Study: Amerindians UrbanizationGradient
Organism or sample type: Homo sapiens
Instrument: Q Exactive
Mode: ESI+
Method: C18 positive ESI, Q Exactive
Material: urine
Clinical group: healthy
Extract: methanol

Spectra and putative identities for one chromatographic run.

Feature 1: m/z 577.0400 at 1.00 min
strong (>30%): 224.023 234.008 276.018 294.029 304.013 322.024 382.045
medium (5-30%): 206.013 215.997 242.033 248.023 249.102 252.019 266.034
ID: Unassigned.

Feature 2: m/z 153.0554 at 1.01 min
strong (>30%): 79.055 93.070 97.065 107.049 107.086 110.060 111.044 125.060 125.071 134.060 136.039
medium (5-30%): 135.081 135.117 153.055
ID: Ion formula C8H9O3+; adduct and structure open.
Annotated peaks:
- 79.055: C6H7+
- 97.065: C6H9O+
- 107.049: C7H7O+
- 111.044: C6H7O2+
- 125.060: C7H9O2+
- 153.055: precursor

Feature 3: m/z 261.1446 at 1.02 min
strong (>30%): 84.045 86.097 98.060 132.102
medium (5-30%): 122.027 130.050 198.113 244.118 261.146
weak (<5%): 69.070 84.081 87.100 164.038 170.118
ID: Putatively gamma-Glutamylleucine (C11H20N2O5, [M+H]+): CC(C)CC(N=C(O)CCC(N)C(=O)O)C(=O)O No standard was run, so an isomer is possible. (Organic acids and derivatives > Carboxylic acids and derivatives).
Annotated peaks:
- 84.045: C4H6NO+
- 86.097: C5H12N+
- 130.050: C5H8NO3+
- 132.102: C6H14NO2+
- 170.118: C9H16NO2+
- 198.113: C10H16NO3+
- 244.118: C11H18NO5+
- 261.146: precursor

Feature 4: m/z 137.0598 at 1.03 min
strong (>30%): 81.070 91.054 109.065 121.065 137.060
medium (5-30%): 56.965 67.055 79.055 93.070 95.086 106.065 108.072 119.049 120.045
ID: No annotation.

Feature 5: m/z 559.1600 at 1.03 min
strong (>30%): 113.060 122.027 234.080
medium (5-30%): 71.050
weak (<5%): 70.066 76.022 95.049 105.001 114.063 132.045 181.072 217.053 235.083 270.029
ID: No confident match or formula.

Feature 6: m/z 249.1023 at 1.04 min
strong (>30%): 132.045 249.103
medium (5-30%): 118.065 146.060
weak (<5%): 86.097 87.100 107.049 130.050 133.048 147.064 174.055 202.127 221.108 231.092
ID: Ion formula C16H13N2O+; adduct and structure open. Likely class: Indoles and derivatives.
Annotated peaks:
- 118.065: C8H8N+
- 132.045: C8H6NO+
- 146.060: C9H8NO+
- 249.103: precursor

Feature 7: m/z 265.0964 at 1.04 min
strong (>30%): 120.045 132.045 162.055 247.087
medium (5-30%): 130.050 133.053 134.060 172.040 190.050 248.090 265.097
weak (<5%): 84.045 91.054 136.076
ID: Ion C16H13N2O2+, likely [M+H]+ of C16H12N2O2; structure open.
Chance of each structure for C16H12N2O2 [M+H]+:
- 2-(3-oxo-1,2-dihydroindol-2-yl)-1,2-dihydroindol-3-one, O=C1c2ccccc2NC1C1Nc2ccccc2C1=O: 11%
- 1-(3-oxo-1,2-dihydroindol-2-yl)-2H-indol-3-one, O=C1CN(C2Nc3ccccc3C2=O)c2ccccc21: 3%
- not listed: 86%
Annotated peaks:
- 120.045: C7H6NO+
- 132.045: C8H6NO+
- 134.060: C8H8NO+
- 162.055: C9H8NO2+
- 172.040: C10H6NO2+
- 247.087: C16H11N2O+
- 265.097: precursor

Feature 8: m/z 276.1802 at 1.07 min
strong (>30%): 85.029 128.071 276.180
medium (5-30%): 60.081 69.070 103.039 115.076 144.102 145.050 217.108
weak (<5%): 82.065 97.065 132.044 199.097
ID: Level 3: CAR 6:0;O | C13H25NO5 | [M+H]+.
Annotated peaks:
- 60.081: C3H10N+
- 69.070: C5H9+
- 85.029: C4H5O2+
- 97.065: C6H9O+
- 103.039: C4H7O3+
- 115.076: C6H11O2+
- 128.071: C6H10NO2+
- 132.044: C8H6NO+
- 144.102: C7H14NO2+
- 145.050: C6H9O4+
- 217.108: C10H17O5+
- 276.180: precursor

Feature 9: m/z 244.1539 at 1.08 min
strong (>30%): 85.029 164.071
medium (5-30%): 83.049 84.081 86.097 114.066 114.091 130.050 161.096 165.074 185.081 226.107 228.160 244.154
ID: Lipid: CAR 5:1 (C12H21NO4, [M+H]+).
Annotated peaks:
- 83.049: C5H7O+
- 84.081: C5H10N+
- 85.029: C4H5O2+
- 86.097: C5H12N+
- 114.091: C6H12NO+
- 130.050: C5H8NO3+
- 161.096: C11H13O+
- 164.071: C9H10NO2+
- 185.081: C9H13O4+
- 244.154: precursor

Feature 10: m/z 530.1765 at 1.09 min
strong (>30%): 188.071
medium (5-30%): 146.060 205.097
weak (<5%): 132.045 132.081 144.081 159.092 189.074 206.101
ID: Not annotated.

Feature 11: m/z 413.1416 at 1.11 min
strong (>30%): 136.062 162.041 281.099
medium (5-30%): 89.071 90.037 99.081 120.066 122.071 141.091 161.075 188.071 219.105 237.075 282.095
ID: Level 3: C15H20N6O8 | [M+H]+ | N6-Threonylcarbamoyladenosine or isomer | CC(O)C(NC(=O)Nc1ncnc2c1ncn2C1OC(CO)C(O)C1O)C(=O)O. Class: Purine nucleosides.
Annotated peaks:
- 120.066: C4H10NO3+
- 136.062: C5H6N5+
- 162.041: C6H4N5O+
- 281.099: C10H13N6O4+

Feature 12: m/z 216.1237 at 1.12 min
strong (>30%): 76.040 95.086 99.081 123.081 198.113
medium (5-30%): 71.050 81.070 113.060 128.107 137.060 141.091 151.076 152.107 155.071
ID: Ion C10H18NO4+, likely [M+H]+ of C10H17NO4; structure open. Likely class: Carboxylic acids and derivatives.
Annotated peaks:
- 71.050: C4H7O+
- 76.040: C2H6NO2+
- 81.070: C6H9+
- 95.086: C7H11+
- 99.081: C6H11O+
- 113.060: C6H9O2+
- 123.081: C8H11O+
- 128.107: C7H14NO+
- 137.060: C8H9O2+
- 141.091: C8H13O2+
- 151.076: C9H11O2+
- 152.107: C9H14NO+
- 155.071: C8H11O3+
- 198.113: C10H16NO3+

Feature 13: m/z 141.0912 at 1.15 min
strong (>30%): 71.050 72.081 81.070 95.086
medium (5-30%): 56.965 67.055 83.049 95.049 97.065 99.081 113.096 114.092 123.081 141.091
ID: Ion formula C8H13O2+; adduct and structure open. Possibly an in-source product of 12.
Annotated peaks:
- 67.055: C5H7+
- 71.050: C4H7O+
- 81.070: C6H9+
- 83.049: C5H7O+
- 95.049: C6H7O+
- 95.086: C7H11+
- 97.065: C6H9O+
- 99.081: C6H11O+
- 113.096: C7H13O+
- 123.081: C8H11O+
- 141.091: precursor

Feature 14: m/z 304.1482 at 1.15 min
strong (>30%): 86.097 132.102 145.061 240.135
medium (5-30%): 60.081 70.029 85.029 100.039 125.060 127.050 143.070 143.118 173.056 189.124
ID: Ion C12H22N3O6+, likely [M+H]+ of C12H21N3O6; structure open. Likely class: Polypeptides.
Chance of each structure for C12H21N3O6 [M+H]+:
- Asp-Gly-Leu, CC(C)CC(NC(=O)CNC(=O)C(N)CC(=O)O)C(=O)O: 16%
- Asp-Gly-Ile, CCC(C)C(NC(=O)CNC(=O)C(N)CC(=O)O)C(=O)O: 9%
- not listed: 75%
Annotated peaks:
- 60.081: C3H10N+
- 70.029: C3H4NO+
- 85.029: C4H5O2+
- 86.097: C5H12N+
- 100.039: C4H6NO2+
- 125.060: C7H9O2+
- 127.050: C5H7N2O2+
- 132.102: C6H14NO2+
- 143.070: C7H11O3+
- 143.118: C7H15N2O+
- 145.061: C5H9N2O3+
- 173.056: C6H9N2O4+
- 189.124: C8H17N2O3+
- 240.135: C11H18N3O3+

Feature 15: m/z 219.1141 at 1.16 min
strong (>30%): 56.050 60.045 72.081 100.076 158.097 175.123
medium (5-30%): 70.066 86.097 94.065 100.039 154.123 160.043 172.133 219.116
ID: Ion formula C12H15N2O2+; adduct and structure open.
Annotated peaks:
- 56.050: C3H6N+
- 60.045: C2H6NO+
- 70.066: C4H8N+
- 72.081: C4H10N+
- 94.065: C6H8N+
- 100.039: C4H6NO2+
- 100.076: C5H10NO+
- 158.097: C11H12N+
- 175.123: C11H15N2+

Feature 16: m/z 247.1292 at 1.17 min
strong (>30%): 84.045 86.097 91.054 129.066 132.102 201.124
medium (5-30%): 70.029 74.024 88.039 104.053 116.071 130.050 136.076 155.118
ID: Ion C10H19N2O5+, likely [M+H]+ of C10H18N2O5; structure open.
Chance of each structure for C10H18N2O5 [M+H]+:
- Asp-Ile, CCC(C)C(NC(=O)C(N)CC(=O)O)C(=O)O: 7%
- beta-Asp-Ile, CCC(C)C(NC(=O)CC(N)C(=O)O)C(=O)O: 3%
- beta-Aspartylleucine, CC(C)CC(NC(=O)CC(N)C(=O)O)C(=O)O: 3%
- not listed: 87%
Annotated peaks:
- 70.029: C3H4NO+
- 74.024: C2H4NO2+
- 84.045: C4H6NO+
- 86.097: C5H12N+
- 88.039: C3H6NO2+
- 91.054: C7H7+
- 116.071: C5H10NO2+
- 129.066: C5H9N2O2+
- 130.050: C5H8NO3+
- 132.102: C6H14NO2+
- 136.076: C8H10NO+
- 155.118: C8H15N2O+
- 201.124: C9H17N2O3+

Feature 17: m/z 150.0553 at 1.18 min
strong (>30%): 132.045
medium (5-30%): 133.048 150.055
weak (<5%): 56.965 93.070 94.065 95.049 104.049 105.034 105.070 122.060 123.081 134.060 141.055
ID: Ion formula C8H8NO2+; adduct and structure open.
Annotated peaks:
- 132.045: C8H6NO+
- 150.055: precursor

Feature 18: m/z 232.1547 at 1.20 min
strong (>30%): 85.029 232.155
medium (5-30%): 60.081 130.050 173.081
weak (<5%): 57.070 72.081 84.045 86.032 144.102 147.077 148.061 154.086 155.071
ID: Ion formula C11H22NO4+; adduct and structure open. Likely class: Fatty Acyls.
Annotated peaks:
- 60.081: C3H10N+
- 85.029: C4H5O2+
- 130.050: C5H8NO3+
- 173.081: C8H13O4+
- 232.155: precursor

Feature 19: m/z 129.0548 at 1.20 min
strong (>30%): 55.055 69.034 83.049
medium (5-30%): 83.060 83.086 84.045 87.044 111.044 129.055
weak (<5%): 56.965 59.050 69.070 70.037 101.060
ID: Ion formula C6H9O3+; adduct and structure open.
Annotated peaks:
- 55.055: C4H7+
- 69.034: C4H5O+
- 83.049: C5H7O+
- 87.044: C4H7O2+
- 111.044: C6H7O2+
- 129.055: precursor

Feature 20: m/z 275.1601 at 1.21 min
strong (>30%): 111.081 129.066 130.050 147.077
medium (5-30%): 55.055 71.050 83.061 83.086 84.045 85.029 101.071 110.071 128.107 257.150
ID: Ion C12H23N2O5+, likely [M+H]+ of C12H22N2O5; structure open. Likely class: Carboxylic acids and derivatives.
Chance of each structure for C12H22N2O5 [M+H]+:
- N(2)-(3-hydroxy-3-methylhexanoyl)-glutamine, CCCC(C)(O)CC(=O)NC(CCC(N)=O)C(=O)O: 30%
- 5-amino-2-(3-hydroxyheptanoylamino)-5-oxopentanoic acid, CCCCC(O)CC(=O)NC(CCC(N)=O)C(=O)O (in silico): 3%
- not listed: 67%
Annotated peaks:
- 55.055: C4H7+
- 71.050: C4H7O+
- 83.061: C4H7N2+
- 83.086: C6H11+
- 84.045: C4H6NO+
- 85.029: C4H5O2+
- 101.071: C4H9N2O+
- 111.081: C7H11O+
- 128.107: C7H14NO+
- 129.066: C5H9N2O2+
- 130.050: C5H8NO3+
- 147.077: C5H11N2O3+
- 257.150: C12H21N2O4+

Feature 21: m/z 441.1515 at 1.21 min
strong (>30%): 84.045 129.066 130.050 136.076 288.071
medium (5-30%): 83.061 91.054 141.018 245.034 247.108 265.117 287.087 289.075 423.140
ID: Ion C19H25N2O10+, likely [M+H]+ of C19H24N2O10; structure open. Likely class: Carboxylic acids and derivatives.
Chance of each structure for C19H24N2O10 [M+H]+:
- NC(=O)CCC(NC(=O)Cc1ccccc1)C(=O)OC1OC(C(=O)O)C(O)C(O)C1O (in silico): 13%
- not listed: 87%
Annotated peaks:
- 83.061: C4H7N2+
- 84.045: C4H6NO+
- 91.054: C7H7+
- 129.066: C5H9N2O2+
- 130.050: C5H8NO3+
- 136.076: C8H10NO+
- 141.018: C6H5O4+
- 245.034: C12H7NO5+•
- 247.108: C13H15N2O3+
- 265.117: C13H17N2O4+
- 287.087: C11H15N2O7+
- 288.071: C11H14NO8+
- 423.140: C19H23N2O9+

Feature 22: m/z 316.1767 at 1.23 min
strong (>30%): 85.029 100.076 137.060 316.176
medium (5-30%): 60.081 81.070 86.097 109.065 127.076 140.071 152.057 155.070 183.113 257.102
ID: acylcarnitine; CAR 8:2;O2; C15H25NO6; [M+H]+.
Annotated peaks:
- 60.081: C3H10N+
- 81.070: C6H9+
- 85.029: C4H5O2+
- 86.097: C5H12N+
- 100.076: C5H10NO+
- 109.065: C7H9O+
- 127.076: C7H11O2+
- 137.060: C8H9O2+
- 140.071: C7H10NO2+
- 155.070: C8H11O3+
- 257.102: C12H17O6+
- 316.176: precursor

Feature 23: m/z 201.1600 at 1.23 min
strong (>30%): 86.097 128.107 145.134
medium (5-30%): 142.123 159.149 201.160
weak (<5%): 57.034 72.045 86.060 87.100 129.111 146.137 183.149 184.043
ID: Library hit: C(CCCNC(=O)CC)CNC(C)=O; C10H20N2O2; [M+H]+.
Annotated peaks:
- 57.034: C3H5O+
- 72.045: C3H6NO+
- 86.060: C4H8NO+
- 86.097: C5H12N+
- 128.107: C7H14NO+
- 142.123: C8H16NO+ (piece *CCCCCNC(=O)CC)
- 145.134: C7H17N2O+ (piece *NCCCCCNC(C)=O)
- 159.149: C8H19N2O+
- 183.149: C10H19N2O+
- 201.160: precursor

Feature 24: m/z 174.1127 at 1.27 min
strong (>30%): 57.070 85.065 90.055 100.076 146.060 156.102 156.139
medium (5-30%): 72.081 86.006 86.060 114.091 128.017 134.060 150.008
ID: Ion C8H16NO3+, likely [M+H]+ of C8H15NO3; structure open.
Annotated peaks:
- 57.070: C4H9+
- 72.081: C4H10N+
- 85.065: C5H9O+
- 86.060: C4H8NO+
- 90.055: C3H8NO2+
- 100.076: C5H10NO+
- 114.091: C6H12NO+
- 156.102: C8H14NO2+

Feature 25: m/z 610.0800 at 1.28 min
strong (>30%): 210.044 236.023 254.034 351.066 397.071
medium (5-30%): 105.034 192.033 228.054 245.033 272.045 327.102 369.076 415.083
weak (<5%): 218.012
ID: No confident match or formula.

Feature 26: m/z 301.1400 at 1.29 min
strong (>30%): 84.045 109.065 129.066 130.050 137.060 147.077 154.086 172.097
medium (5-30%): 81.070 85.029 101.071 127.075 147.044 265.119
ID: Ion C13H21N2O6+, likely [M+H]+ of C13H20N2O6; structure open. Likely class: Carboxylic acids and derivatives.
Annotated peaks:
- 81.070: C6H9+
- 84.045: C4H6NO+
- 85.029: C4H5O2+
- 101.071: C4H9N2O+
- 109.065: C7H9O+
- 127.075: C7H11O2+
- 129.066: C5H9N2O2+
- 130.050: C5H8NO3+
- 137.060: C8H9O2+
- 147.044: C9H7O2+
- 147.077: C5H11N2O3+
- 154.086: C8H12NO2+
- 172.097: C8H14NO3+
- 265.119: C13H17N2O4+

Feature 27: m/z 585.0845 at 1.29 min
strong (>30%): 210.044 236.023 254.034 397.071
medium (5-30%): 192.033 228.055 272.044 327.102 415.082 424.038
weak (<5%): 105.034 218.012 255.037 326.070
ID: Not annotated.

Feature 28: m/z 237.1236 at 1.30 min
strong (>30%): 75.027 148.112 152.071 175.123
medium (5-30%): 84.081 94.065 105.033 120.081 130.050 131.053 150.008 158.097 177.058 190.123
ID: Ion formula C12H17N2O3+; adduct and structure open.
Annotated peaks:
- 84.081: C5H10N+
- 94.065: C6H8N+
- 105.033: C7H5O+
- 120.081: C8H10N+
- 130.050: C5H8NO3+
- 148.112: C10H14N+
- 152.071: C8H10NO2+
- 158.097: C11H12N+
- 175.123: C11H15N2+

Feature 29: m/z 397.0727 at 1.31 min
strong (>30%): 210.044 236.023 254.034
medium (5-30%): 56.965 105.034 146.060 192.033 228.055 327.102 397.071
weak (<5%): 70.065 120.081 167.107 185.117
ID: Not annotated.

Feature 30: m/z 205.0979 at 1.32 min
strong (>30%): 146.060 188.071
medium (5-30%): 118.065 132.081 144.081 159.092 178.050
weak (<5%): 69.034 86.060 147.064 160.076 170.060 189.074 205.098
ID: [M+H]+ of Tryptophan (C11H12N2O2); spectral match. NC(Cc1c[nH]c2ccccc12)C(=O)O The spectrum does not separate it from O=C(O)CNCc1c[nH]c2ccccc12.
Annotated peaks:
- 118.065: C8H8N+
- 132.081: C9H10N+
- 144.081: C10H10N+
- 146.060: C9H8NO+
- 159.092: C10H11N2+
- 160.076: C10H10NO+
- 170.060: C11H8NO+
- 188.071: C11H10NO2+
- 205.098: precursor

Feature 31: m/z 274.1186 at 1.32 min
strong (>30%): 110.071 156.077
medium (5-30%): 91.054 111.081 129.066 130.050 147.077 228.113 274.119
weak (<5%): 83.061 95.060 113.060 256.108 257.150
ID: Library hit: O=C(Cc1ccccc1)NC(Cc1cnc[nH]1)C(=O)O; C14H15N3O3; [M+H]+.
Annotated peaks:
- 83.061: C4H7N2+ (piece *Cc1cnc[nH]1)
- 91.054: C7H7+ benzyl/tropylium
- 95.060: C5H7N2+
- 110.071: C5H8N3+ histidine immonium
- 156.077: C6H10N3O2+ (piece *NC(Cc1cnc[nH]1)C(=O)O)
- 228.113: C13H14N3O+
- 256.108: C14H14N3O2+
- 274.119: precursor

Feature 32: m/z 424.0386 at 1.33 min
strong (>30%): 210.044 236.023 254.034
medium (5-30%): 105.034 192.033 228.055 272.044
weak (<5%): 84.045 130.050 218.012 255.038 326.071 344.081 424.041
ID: Unknown.

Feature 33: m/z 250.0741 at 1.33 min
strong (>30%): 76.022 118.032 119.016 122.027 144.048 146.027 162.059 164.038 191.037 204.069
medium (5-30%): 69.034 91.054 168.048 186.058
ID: Ion C9H16NO5S+, likely [M+H]+ of C9H15NO5S; structure open. Likely class: Carboxylic acids and derivatives.
Chance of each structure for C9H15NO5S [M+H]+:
- CC(=O)NC(CSCC(C)C(=O)O)C(=O)O: 35%
- 3-[(2R)-2-acetamido-2-carboxyethyl]sulfanylbutanoic acid, CC(=O)NC(CSC(C)CC(=O)O)C(=O)O: 26%
- not listed: 39%
Annotated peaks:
- 69.034: C4H5O+
- 76.022: C2H6NS+
- 91.054: C7H7+
- 118.032: C4H8NOS+
- 119.016: C4H7O2S+
- 122.027: C3H8NO2S+
- 144.048: C6H10NOS+
- 146.027: C5H8NO2S+
- 162.059: C6H12NO2S+
- 164.038: C5H10NO3S+
- 168.048: C8H10NOS+
- 186.058: C8H12NO2S+
- 191.037: C7H11O4S+
- 204.069: C8H14NO3S+
